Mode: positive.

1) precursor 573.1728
[57.0703,3%] <C4H9+>
[71.0859,6%] <C5H11+>
[73.0287,7%] <C3H5O2+>
[80.0546,4%]
[85.1013,4%] <C6H13+>
[87.0443,5%] <C4H7O2+>
[89.0598,19%] <C4H9O2+>
[102.0676,4%]
[121.0647,6%] <C8H9O+>
[133.0859,11%] <C6H13O3+>
[149.0595,3%] <C9H9O2+>
[233.0784,13%] <C11H14NaO4+>
[381.0931,3%] <C19H18NaO7+ (loss of C11H12O3)>
[573.1732,100%] <precursor>
Result: Likely formula C30H30O10 ([M+Na]+, ion C30H30NaO10+). Another ion of the same compound would help confirm this. Estimated probability 0.92. Elutes at 252 s.

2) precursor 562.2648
[81.0700,2%]
[89.0598,2%]
[105.0335,37%] <C7H5O+>
[106.0368,2%]
[127.0753,4%] <C7H11O2+>
[149.0598,73%] <C9H9O2+>
[150.0631,7%]
[163.0753,100%] <C10H11O2+>
[164.0787,9%]
[193.0859,13%] <C11H13O3+>
[365.1595,5%] <C19H25O7+ (loss of C10H15NO3)>
Result: Likely formula C29H36O10 ([M+NH4]+, ion C29H40NO10+). Likely class: Benzene and substituted derivatives. Estimated probability 0.90. Elutes at 263 s.

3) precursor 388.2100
[57.0704,17%] <C4H9+>
[69.0701,12%] <C5H9+>
[71.0859,13%] <C5H11+>
[81.0701,15%] <C6H9+>
[89.0598,30%]
[95.0856,13%] <C7H11+>
[97.1014,15%] <C7H13+>
[105.0335,23%] <C7H5O+>
[107.0857,11%] <C8H11+>
[119.0491,16%] <C8H7O+>
[125.0964,12%] <C8H13O+>
[133.0859,15%]
[163.0755,100%] <C10H11O2+>
[177.0912,37%] <C11H13O2+>
Result: Likely formula C22H26O5 ([M+NH4]+, ion C22H30NO5+). Estimated probability 0.94. Elutes at 262 s.

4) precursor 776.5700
[57.0704,43%] <C4H9+>
[69.0702,5%] <C5H9+>
[71.0858,34%] <C5H11+>
[73.0651,10%] <C4H9O+>
[85.1013,25%] <C6H13+>
[87.0441,16%] <C4H7O2+>
[89.0598,100%] <C4H9O2+>
[97.1013,5%] <C7H13+>
[99.1168,5%] <C7H15+>
[111.1168,5%] <C8H15+>
[117.0910,11%] <C6H13O2+>
[131.0703,4%]
[133.0859,58%] <C6H13O3+>
[177.1122,16%] <C8H17O4+>
Result: Likely formula C38H78O14 ([M+NH4]+, ion C38H82NO14+). Likely class: Organooxygen compounds. Estimated probability 0.93. Elutes at 260 s.
Ranked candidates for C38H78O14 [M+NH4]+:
CCCCCCCCCCCCOCCOCCOCCOCCOCCOCCOCCOCCOCCOCCOCCOCCOCCO, p=47%
other, p=53%

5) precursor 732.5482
[57.0704,42%] <C4H9+>
[69.0702,4%] <C5H9+>
[71.0858,37%] <C5H11+>
[73.0651,8%] <C4H9O+>
[85.1013,28%] <C6H13+>
[87.0441,13%] <C4H7O2+>
[89.0598,100%] <C4H9O2+>
[97.1013,6%] <C7H13+>
[99.1169,6%] <C7H15+>
[111.1169,5%] <C8H15+>
[117.0910,10%] <C6H13O2+>
[131.0703,4%]
[133.0859,59%] <C6H13O3+>
[177.1122,17%] <C8H17O4+>
Result: Likely formula C36H74O13 ([M+NH4]+, ion C36H78NO13+). Likely class: Organooxygen compounds. Estimated probability 0.92. Elutes at 261 s.
Ranked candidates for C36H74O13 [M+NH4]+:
CCCCCCCCCCCCOCCOCCOCCOCCOCCOCCOCCOCCOCCOCCOCCOCCO, p=46%
other, p=54%

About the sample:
Species: Homo sapiens
Acquired on: Q Exactive
Run details: material: oral cavity swab; time: day 6; method: C18 reverse phase, positive ESI, Q Exactive; extract: ethanol-water (9:1)
Accession: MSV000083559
